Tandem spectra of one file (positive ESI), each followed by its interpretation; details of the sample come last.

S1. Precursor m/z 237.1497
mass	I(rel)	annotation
55.0556	281	C4H7+
57.0713	301	C4H9+
67.0556	258	C5H7+
69.0713	588	C5H9+
81.0713	618	C6H9+
83.0869	710	C6H11+
93.0712	502	C7H9+
95.0869	774	C7H11+
97.0662	328	C6H9O+
97.1025	434	C7H13+
107.0868	721	C8H11+
109.1025	547	C8H13+
111.0817	311	C7H11O+
119.0868	302	C9H11+
121.1024	832
123.0817	355
123.1180	267	C9H15+
131.0867	254	C10H11+
133.1024	280
135.0816	294
135.1180	521	C10H15+
137.0972	411	C9H13O+
145.1024	267
149.0974	315	C10H13O+ (loss of C4H8O2)
149.1337	331	C11H17+ (loss of C3H4O3)
159.1181	778	C12H15+ (loss of C2H6O3)
163.1130	394	C11H15O+ (loss of C3H6O2)
163.1494	562	C12H19+ (loss of C2H2O3)
177.0926	368	C11H13O2+ (loss of C3H8O)
177.1287	1000	C12H17O+ (loss of C2H4O2)
177.1647	267
179.1082	314	C11H15O2+ (loss of C3H6O)
205.1234	782	C13H17O2+ (loss of CH4O)
219.1400	314	C14H19O2+ (loss of H2O)
219.1757	347
237.1496	644	C14H21O3+ (precursor)
Result: Composition C14H21O3+; not identified further. Confidence 1.00. tR 10.3 min.

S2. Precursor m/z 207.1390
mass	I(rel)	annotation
67.0556	170	C5H7+
69.0713	115	C5H9+
79.0556	112	C6H7+
81.0713	322	C6H9+
85.0298	141	C4H5O2+
91.0555	184	C7H7+
93.0712	214	C7H9+
95.0869	339	C7H11+
105.0712	330	C8H9+
107.0868	232	C8H11+
109.0661	209	C7H9O+ (loss of C6H10O)
109.1025	168	C8H13+ (loss of C5H6O2)
111.0453	181	C6H7O2+ (loss of C7H12)
119.0868	498	C9H11+ (loss of C4H8O2)
121.0660	98	C8H9O+ (loss of C5H10O)
121.1024	196
123.0817	351
123.1180	148	C9H15+ (loss of C4H4O2)
133.1024	380
137.0972	130	C9H13O+ (loss of C4H6O)
145.1024	110
147.0816	405	C10H11O+ (loss of C3H8O)
147.1180	350	C11H15+ (loss of C2H4O2)
149.0974	138	C10H13O+ (loss of C3H6O)
151.0766	131	C9H11O2+ (loss of C4H8)
161.0975	172	C11H13O+ (loss of C2H6O)
161.1338	795	C12H17+ (loss of CH2O2)
165.0925	94	C10H13O2+ (loss of C3H6)
165.1287	153	C11H17O+ (loss of C2H2O)
171.1182	152	C13H15+ (loss of 2 H2O)
175.0768	111
179.1444	537	C12H19O+ (loss of CO)
189.0927	228
189.1288	355	C13H17O+ (loss of H2O)
189.1651	105
207.1396	1000	C13H19O2+ (precursor)
Result: Composition C13H19O2+; not identified further. Confidence 1.00. tR 10.3 min.

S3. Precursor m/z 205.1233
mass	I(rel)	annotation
81.0713	78	C6H9+
91.0555	76	C7H7+
93.0712	119	C7H9+
95.0869	85	C7H11+
105.0712	139	C8H9+
107.0869	142	C8H11+ (loss of C5H6O2)
109.1024	75	C8H13+ (loss of C5H4O2)
113.9650	348
117.0712	158	C9H9+ (loss of C4H8O2)
119.0868	171	C9H11+ (loss of C4H6O2)
121.0661	158	C8H9O+ (loss of C5H8O)
121.1025	202
122.0613	100
131.0503	211	C9H7O+ (loss of C4H10O)
131.0867	234	C10H11+ (loss of C3H6O2)
131.9754	291
133.1024	95
135.0817	124
135.1179	165	C10H15+ (loss of C3H2O2)
145.0660	227	C10H9O+ (loss of C3H8O)
145.1024	414
147.0817	117	C10H11O+ (loss of C3H6O)
147.1180	101	C11H15+ (loss of C2H2O2)
149.0247	140
149.0612	69	C9H9O2+ (loss of C4H8)
149.0973	96	C10H13O+ (loss of C3H4O)
149.1338	93	C11H17+ (loss of C2O2)
154.9917	79
159.0819	83	C11H11O+ (loss of C2H6O)
159.1182	299	C12H15+ (loss of CH2O2)
163.0767	139	C10H11O2+ (loss of C3H6)
163.1131	312	C11H15O+ (loss of C2H2O)
177.0925	104	C11H13O2+ (loss of C2H4)
177.1289	197	C12H17O+ (loss of CO)
187.1134	205	C13H15O+ (loss of H2O)
205.1240	1000	C13H17O2+ (precursor)
Result: Composition C13H17O2+; not identified further. Confidence 0.99. tR 10.2 min.

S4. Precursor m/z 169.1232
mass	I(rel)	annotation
55.0556	65	C4H7+
57.0349	254	C3H5O+
57.0713	37
67.0556	393	C5H7+
69.0713	57	C5H9+
71.0505	40
79.0556	74	C6H7+ (loss of C4H10O2)
81.0713	997	C6H9+ (loss of C4H8O2)
82.0745	61
83.0869	73	C6H11+ (loss of C4H6O2)
85.0661	41	C5H9O+ (loss of C5H8O)
91.0555	34
93.0712	89	C7H9+ (loss of C3H8O2)
95.0505	46	C6H7O+ (loss of C4H10O)
95.0868	132	C7H11+ (loss of C3H6O2)
97.0661	25
97.1025	43	C7H13+ (loss of C3H4O2)
99.0818	28
105.0712	25
107.0868	79	C8H11+ (loss of C2H6O2)
109.0661	261	C7H9O+ (loss of C3H8O)
109.1025	111	C8H13+ (loss of C2H4O2)
111.0453	37
111.0817	46	C7H11O+ (loss of C3H6O)
113.0609	32
123.0818	113
123.1180	1000	C9H15+ (loss of CH2O2)
124.1213	90
125.0972	39
127.0765	37
133.1023	52
135.0816	35
141.1285	32
146.9624	25
151.1130	91	C10H15O+ (loss of H2O)
169.1236	141	C10H17O2+ (precursor)
Result: Composition C10H17O2+; not identified further. Confidence 1.00. tR 10.2 min.

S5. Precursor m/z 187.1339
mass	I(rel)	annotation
55.0556	32
57.0349	382	C3H5O+
57.0713	27
67.0556	257	C5H7+
69.0713	34
74.0615	21
79.0555	25
81.0713	635	C6H9+
82.0746	29
83.0869	54	C6H11+
85.0661	48	C5H9O+
88.0229	52
91.0555	24
93.0712	31
95.0869	71	C7H11+ (loss of C3H8O3)
97.0661	27
97.1025	38
105.0712	23
107.0868	28
109.0661	26
109.1025	98	C8H13+ (loss of C2H6O3)
113.0974	25
123.1180	1000	C9H15+ (loss of CH2O2 + H2O)
124.1214	75
125.0972	26
127.0765	26
130.1239	41
130.1602	60
131.0867	31
133.1023	67
145.1024	41
151.1130	62	C10H15O+ (loss of 2 H2O)
159.0820	23
159.1181	35
169.1237	35
187.1317	26
Result: C10H19O3+; most likely C10H18O3 as [M+H]+. No structure assigned. Confidence 0.94. tR 10.2 min.

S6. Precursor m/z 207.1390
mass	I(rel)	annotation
67.0556	107	C5H7+
69.0713	136	C5H9+
71.0506	134	C4H7O+
79.0556	106	C6H7+
81.0713	196	C6H9+
85.0298	237	C4H5O2+
91.0555	168	C7H7+
93.0712	192	C7H9+
95.0505	105	C6H7O+
95.0869	293	C7H11+
105.0712	310	C8H9+
107.0868	261	C8H11+
109.0661	345	C7H9O+ (loss of C6H10O)
109.1025	250	C8H13+ (loss of C5H6O2)
119.0868	507	C9H11+ (loss of C4H8O2)
121.1024	295
123.0817	354
123.1180	214	C9H15+ (loss of C4H4O2)
133.0661	102	C9H9O+ (loss of C4H10O)
133.1023	413
137.0609	139	C8H9O2+ (loss of C5H10)
137.0973	319	C9H13O+ (loss of C4H6O)
147.0816	317	C10H11O+ (loss of C3H8O)
147.1180	487	C11H15+ (loss of C2H4O2)
149.0973	219	C10H13O+ (loss of C3H6O)
151.0766	226	C9H11O2+ (loss of C4H8)
161.0975	138	C11H13O+ (loss of C2H6O)
161.1338	572	C12H17+ (loss of CH2O2)
165.0924	131	C10H13O2+ (loss of C3H6)
165.1287	245	C11H17O+ (loss of C2H2O)
175.0768	137
179.1086	103	C11H15O2+ (loss of C2H4)
179.1445	518	C12H19O+ (loss of CO)
189.0925	99
189.1288	298	C13H17O+ (loss of H2O)
207.1395	1000	C13H19O2+ (precursor)
Result: Composition C13H19O2+; not identified further. Confidence 1.00. tR 10.2 min.

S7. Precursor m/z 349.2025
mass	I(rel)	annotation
57.0713	403	C4H9+
69.0713	537	C5H9+
81.0713	704	C6H9+
83.0869	542	C6H11+
93.0712	542	C7H9+
95.0869	899	C7H11+
97.0661	403	C6H9O+
105.0711	480	C8H9+
107.0868	697	C8H11+
109.0661	506	C7H9O+
109.1024	775	C8H13+
111.0817	400	C7H11O+
113.0609	595	C6H9O2+
119.0867	681	C9H11+
121.1024	768
123.0816	599
133.1023	544
135.0816	466
137.0973	429	C9H13O+
145.1023	496
147.1178	397	C11H15+
157.1025	384	C12H13+
159.1181	533	C12H15+
171.1181	399	C13H15+
173.1340	390	C13H17+
187.1132	420	C13H15O+
215.1088	469	C14H15O2+
229.1244	540	C15H17O2+
243.1404	383	C16H19O2+
271.1714	538	C18H23O2+ (loss of C2H6O3)
289.1458	467	C17H21O4+ (loss of C3H8O)
289.1822	424	C18H25O3+ (loss of C2H4O2)
317.1413	416
317.1774	623	C19H25O4+ (loss of CH4O)
331.1926	501	C20H27O4+ (loss of H2O)
349.2031	1000	C20H29O5+ (precursor)
Result: Composition C20H29O5+; not identified further. Confidence 1.00. tR 10.2 min.

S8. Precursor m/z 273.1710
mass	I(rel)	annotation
67.0556	178	C5H7+
69.0713	58	C5H9+
79.0556	60	C6H7+
81.0713	122	C6H9+
83.0505	166	C5H7O+
90.0563	61
93.0712	124	C7H9+
95.0868	100	C7H11+
97.0661	82	C6H9O+
107.0868	120	C8H11+
109.1025	213	C8H13+
111.0454	779	C6H7O2+
111.0817	194	C7H11O+
115.0403	95	C5H7O3+
119.0868	103	C9H11+
121.1024	189
131.0867	94	C10H11+
135.1180	264	C10H15+
145.1024	191
147.1180	91	C11H15+
149.0974	111	C10H13O+
153.1286	512	C10H17O+
161.1337	67	C12H17+
163.1131	681	C11H15O+
173.0975	146	C12H13O+
181.1238	877	C11H17O2+ (loss of C3H8O3)
182.1272	65
191.1082	763	C12H15O2+ (loss of C2H10O3)
192.1114	69
207.1396	192	C13H19O2+ (loss of CH6O3)
209.1188	300	C12H17O3+ (loss of C2H8O2)
213.1296	63
227.1293	1000	C12H19O4+ (loss of C2H6O)
228.1326	86
239.1660	60
241.1456	69	C13H21O4+ (loss of CH4O)
Result: C14H25O5+; most likely C14H24O5 as [M+H]+. No structure assigned. Confidence 0.99. tR 10.3 min.

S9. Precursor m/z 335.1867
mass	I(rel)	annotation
67.0557	234	C5H7+
69.0713	370	C5H9+
81.0713	437	C6H9+
83.0870	304	C6H11+
93.0713	483	C7H9+
95.0505	366	C6H7O+
95.0869	573	C7H11+
97.0662	377	C6H9O+
105.0712	333	C8H9+
107.0869	394	C8H11+
109.0662	316	C7H9O+
109.1025	447	C8H13+
111.0818	646	C7H11O+
119.0868	386	C9H11+
121.0661	220	C8H9O+
121.1025	391
123.0817	506
125.0973	259	C8H13O+
133.1023	329
135.0816	233
139.0766	1000	C8H11O2+
145.1024	287
157.1025	258	C12H13+
159.1181	232	C12H15+
171.1030	349	C9H15O3+
173.0977	255	C12H13O+
173.1338	233	C13H17+
187.1136	219	C13H15O+
215.1085	258	C14H15O2+
215.1443	233	C15H19O+
243.1402	285	C16H19O2+ (loss of C3H8O3)
257.1558	313	C17H21O2+ (loss of C2H6O3)
275.1665	233	C17H23O3+ (loss of C2H4O2)
303.1618	339	C18H23O4+ (loss of CH4O)
317.1772	260	C19H25O4+ (loss of H2O)
335.1866	516	C19H27O5+ (precursor)
Result: Composition C19H27O5+; not identified further. Confidence 0.99. tR 10.3 min.

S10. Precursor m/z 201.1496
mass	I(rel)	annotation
55.0556	22
57.0349	234	C3H5O+
57.0713	24
67.0556	162	C5H7+
69.0713	29
71.0506	20
81.0713	483	C6H9+
82.0745	22
83.0869	41	C6H11+
85.0662	21
93.0712	35
95.0868	64	C7H11+
97.0662	27
105.0711	27
107.0868	30
109.0661	32
109.1025	59	C8H13+ (loss of C3H8O3)
123.1180	1000	C9H15+ (loss of C2H6O3)
124.1214	68
133.1023	80
137.0609	34
141.1285	24
145.1024	26
151.1130	87	C10H15O+ (loss of CH6O2)
159.1181	31
160.0768	25
169.1237	64	C10H17O2+ (loss of CH4O)
173.0974	26
187.1344	66	C10H19O3+ (loss of CH2)
201.1481	56	C11H21O3+ (precursor)
Result: C11H21O3+; most likely C11H20O3 as [M+H]+. No structure assigned. Confidence 0.97. tR 10.2 min.

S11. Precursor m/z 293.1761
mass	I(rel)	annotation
67.0557	316	C5H7+
69.0713	339	C5H9+
81.0713	527	C6H9+
93.0713	420	C7H9+
95.0869	637	C7H11+
107.0869	594	C8H11+
109.0662	297	C7H9O+
109.1025	602	C8H13+
119.0868	507	C9H11+
121.1024	525
123.0817	789
123.1181	344	C9H15+
131.0868	317	C10H11+
133.1023	448
135.0816	297
137.0973	428	C9H13O+
145.1025	438
147.1182	299	C11H15+
149.0975	321	C10H13O+
159.1183	364	C12H15+
163.0766	689	C10H11O2+
173.0977	416	C12H13O+
173.1339	389	C13H17+
177.0925	477	C11H13O2+
187.1132	312	C13H15O+
201.1289	321	C14H17O+ (loss of C3H8O3)
205.1238	305	C13H17O2+ (loss of C4H8O2)
215.1447	609	C15H19O+ (loss of C2H6O3)
219.1393	299	C14H19O2+ (loss of C3H6O2)
233.1181	371
233.1551	656	C15H21O2+ (loss of C2H4O2)
243.1405	409	C16H19O2+ (loss of CH6O2)
261.1508	957	C16H21O3+ (loss of CH4O)
275.1664	403	C17H23O3+ (loss of H2O)
275.2026	396
293.1764	1000	C17H25O4+ (precursor)
Result: Composition C17H25O4+; not identified further. Confidence 1.00. tR 10.2 min.

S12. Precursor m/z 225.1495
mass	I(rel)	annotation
55.0556	122	C4H7+
57.0713	196	C4H9+
67.0556	147	C5H7+
69.0349	125	C4H5O+
69.0712	291	C5H9+
81.0713	365	C6H9+
83.0869	241	C6H11+
85.0662	121	C5H9O+
91.0555	121	C7H7+
93.0712	191	C7H9+
95.0868	437	C7H11+
97.0661	193	C6H9O+
105.0712	260	C8H9+
107.0868	204	C8H11+
109.0661	216	C7H9O+
109.1025	337	C8H13+
119.0867	314	C9H11+
121.1024	209
123.0816	381
123.1180	179	C9H15+
133.1023	263
137.0972	166	C9H13O+ (loss of C4H8O2)
137.1335	119	C10H17+ (loss of C3H4O3)
141.0921	138	C8H13O2+ (loss of C5H8O)
147.1180	648	C11H15+ (loss of C2H6O3)
151.1130	286	C10H15O+ (loss of C3H6O2)
161.1337	419	C12H17+ (loss of CH2O2 + H2O)
165.0923	262	C10H13O2+ (loss of C3H8O)
165.1287	543	C11H17O+ (loss of C2H4O2)
167.1443	453	C11H19O+ (loss of C2H2O2)
175.1131	154	C12H15O+ (loss of CH6O2)
179.1444	253	C12H19O+ (loss of CH2O2)
189.1288	167	C13H17O+ (loss of 2 H2O)
193.1238	555	C12H17O2+ (loss of CH4O)
207.1395	1000	C13H19O2+ (loss of H2O)
225.1487	356	C13H21O3+ (precursor)
Result: Composition C13H21O3+; not identified further. Confidence 1.00. tR 10.3 min.
Ranked candidates for C13H20O3 [M+H]+: Methyl jasmonate, CCC=CCC1C(=O)CCC1CC(=O)OC (0.19) | something else (0.81)

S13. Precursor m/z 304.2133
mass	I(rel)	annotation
67.0556	125	C5H7+
69.0713	49	C5H9+
79.0556	47	C6H7+
81.0713	272	C6H9+
85.0662	65	C5H9O+
91.0555	134	C7H7+
93.0712	124	C7H9+
95.0869	203	C7H11+
97.0661	58	C6H9O+
99.0818	79	C6H11O+
107.0868	58	C8H11+
109.1025	55	C8H13+
111.0453	104	C6H7O2+
111.0817	68	C7H11O+
113.0610	47	C6H9O2+
117.0711	47	C9H9+
119.0867	72	C9H11+
121.1024	53
125.0609	142	C7H9O2+
131.0867	52	C10H11+
133.1023	120
135.1180	226	C10H15+
139.0765	99	C8H11O2+
149.1337	130	C11H17+
159.1181	490	C12H15+
161.1338	74	C12H17+
177.1288	1000	C12H17O+
178.1322	101
179.1443	94	C12H19O+
187.1131	50	C13H15O+
205.1239	163	C13H17O2+ (loss of C2H13NO3)
209.1552	980	C13H21O2+ (loss of C2H9NO3)
210.1585	101
223.1344	195	C13H19O3+ (loss of C2H11NO2)
237.1502	69	C14H21O3+ (loss of CH9NO2)
255.1608	220	C14H23O4+ (loss of CH7NO)
Result: C15H30NO5+; most likely C15H26O5 as [M+NH4]+. No structure assigned. Confidence 0.98. tR 10.3 min.

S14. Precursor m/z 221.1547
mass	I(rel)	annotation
67.0556	200	C5H7+
69.0713	177	C5H9+
81.0713	306	C6H9+
91.0555	248	C7H7+
93.0712	432	C7H9+
95.0869	428	C7H11+
97.0661	177	C6H9O+
105.0712	487	C8H9+
107.0868	401	C8H11+
109.0660	192	C7H9O+
109.1024	263	C8H13+
119.0868	731	C9H11+
121.1024	494
123.0817	473
133.1023	641
135.1179	217	C10H15+ (loss of C4H6O2)
137.0973	220	C9H13O+ (loss of C5H8O)
145.1024	181
147.0816	295	C10H11O+ (loss of C4H10O)
147.1180	719	C11H15+ (loss of C3H6O2)
161.0612	182
161.0974	830	C11H13O+ (loss of C3H8O)
161.1338	649	C12H17+ (loss of C2H4O2)
163.1130	404	C11H15O+ (loss of C3H6O)
165.0924	213	C10H13O2+ (loss of C4H8)
175.1133	238	C12H15O+ (loss of C2H6O)
175.1495	332	C13H19+ (loss of CH2O2)
179.1082	465	C11H15O2+ (loss of C3H6)
181.1238	393	C11H17O2+ (loss of C3H4)
189.0924	262
189.1288	232	C13H17O+ (loss of CH4O)
193.1603	175	C13H21O+ (loss of CO)
203.1083	252
203.1447	391	C14H19O+ (loss of H2O)
203.1810	210
221.1548	1000	C14H21O2+ (precursor)
Result: Composition C14H21O2+; not identified further. Confidence 1.00. tR 10.3 min.

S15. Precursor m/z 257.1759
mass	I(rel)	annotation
69.0713	74	C5H9+
81.0713	80	C6H9+
83.0869	52	C6H11+
85.0662	31
91.0555	37
93.0712	45	C7H9+
95.0869	94	C7H11+
97.0661	45	C6H9O+
105.0712	75	C8H9+
107.0869	52	C8H11+
109.0661	41	C7H9O+
109.1025	44	C8H13+
113.0610	31
119.0868	126	C9H11+
121.1024	70
123.0817	103
133.1023	79
137.0973	44	C9H13O+
137.1336	36
141.0922	46	C8H13O2+
145.1023	43
147.1180	78	C11H15+
161.1338	480	C12H17+ (loss of C2H8O4)
162.1372	43
165.0923	32
171.1182	60	C13H15+ (loss of CH10O4)
179.1445	332	C12H19O+ (loss of C2H6O3)
180.1479	32
189.1289	178	C13H17O+ (loss of CH8O3)
197.1552	42	C12H21O2+ (loss of C2H4O2)
207.1396	1000	C13H19O2+ (loss of CH6O2)
208.1430	96
225.1501	163	C13H21O3+ (loss of CH4O)
239.1657	95	C14H23O3+ (loss of H2O)
243.1609	137	C13H23O4+ (loss of CH2)
257.1751	32	C14H25O4+ (precursor)
Result: C14H25O4+; most likely C14H24O4 as [M+H]+. No structure assigned. Confidence 0.97. tR 10.2 min.

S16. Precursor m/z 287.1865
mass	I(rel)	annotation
57.0713	108	C4H9+
67.0556	325	C5H7+
69.0713	219	C5H9+
79.0556	115	C6H7+
81.0713	572	C6H9+
83.0869	180	C6H11+
85.0662	110	C5H9O+
93.0712	257	C7H9+
95.0868	559	C7H11+
97.0661	137	C6H9O+
97.1024	109	C7H13+
99.0818	111	C6H11O+
106.0875	96
107.0868	147	C8H11+
109.1024	241	C8H13+
111.0453	176	C6H7O2+
111.0817	135	C7H11O+
121.1024	234
125.0609	143	C7H9O2+
131.0866	100	C10H11+
133.1023	167
135.1179	500	C10H15+
139.0764	162	C8H11O2+
149.1337	223	C11H17+
159.1181	650	C12H15+
177.1288	1000	C12H17O+
178.1321	113
191.1809	171	C14H23+ (loss of CH4O5)
205.1238	125	C13H17O2+ (loss of C2H10O3)
208.2075	141
209.1551	510	C13H21O2+ (loss of C2H6O3)
211.1707	192	C13H23O2+ (loss of C2H4O3)
223.1338	125
239.1658	363	C14H23O3+ (loss of CH4O2)
254.2132	698
255.2170	242
Result: C15H27O5+; most likely C15H26O5 as [M+H]+. No structure assigned. Confidence 0.97. tR 10.3 min.

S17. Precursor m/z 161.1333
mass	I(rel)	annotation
79.0556	24	C6H7+ (loss of C6H10)
91.0556	441	C7H7+ (loss of C5H10)
92.0589	30
105.0349	35
105.0712	496	C8H9+ (loss of C4H8)
106.0745	36
115.0554	16
117.0712	24	C9H9+ (loss of C3H8)
119.0868	556	C9H11+ (loss of C3H6)
120.0901	48
133.0660	122
133.1023	425
134.1057	46
143.0867	18
161.1338	1000	C12H17+ (precursor)
Result: Composition C12H17+; not identified further. Confidence 1.00. tR 10.2 min.
Ranked candidates for C12H18O [M+H-H2O]+: CC1(C)C2CC=C(C3(O)CC3)C1C2 (0.06) | 2-ethenyl-6-ethylidenebicyclo[2.2.2]octan-2-ol, C=CC1(O)CC2CCC1C(=CC)C2 (0.06) | something else (0.88)

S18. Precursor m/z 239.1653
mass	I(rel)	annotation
57.0713	428	C4H9+
67.0556	259	C5H7+
69.0713	264	C5H9+
71.0506	232	C4H7O+
71.0869	182	C5H11+
81.0713	385	C6H9+
83.0506	156	C5H7O+
83.0869	195	C6H11+
85.0662	180	C5H9O+
93.0712	215	C7H9+
95.0869	509	C7H11+
97.0661	164	C6H9O+
105.0712	225	C8H9+
107.0868	261	C8H11+
109.0661	375	C7H9O+
109.1025	498	C8H13+
119.0868	437	C9H11+
121.1024	331
123.0817	715
123.1179	164	C9H15+
133.1023	295
135.1179	155	C10H15+
137.0973	433	C9H13O+
147.1181	248	C11H15+ (loss of C3H8O3)
151.0767	170	C9H11O2+ (loss of C5H12O)
161.0975	182
161.1338	564	C12H17+ (loss of C2H6O3)
163.1131	202	C11H15O+ (loss of C3H8O2)
165.0924	239	C10H13O2+ (loss of C4H10O)
179.1084	282	C11H15O2+ (loss of C3H8O)
179.1444	836	C12H19O+ (loss of C2H4O2)
189.1290	260	C13H17O+ (loss of CH6O2)
207.1046	169
207.1396	1000	C13H19O2+ (loss of CH4O)
221.1547	148	C14H21O2+ (loss of H2O)
239.1659	839	C14H23O3+ (precursor)
Result: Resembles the [M+H]+ spectrum of Methyl jasmonate (CCC=CCC1C(=O)CCC1CC(=O)OC, m/z 225.1485); the precursor differs by +CH2. Likely C14H22O3, observed as [M+H]+. The formula is firmer than the structure. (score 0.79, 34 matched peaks). tR 10.2 min.

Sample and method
Listed for the study as a whole: Synechococcus, environmental samples
Mass spectrometer: Q Exactive
Method: Pos mode, MS2
Dataset: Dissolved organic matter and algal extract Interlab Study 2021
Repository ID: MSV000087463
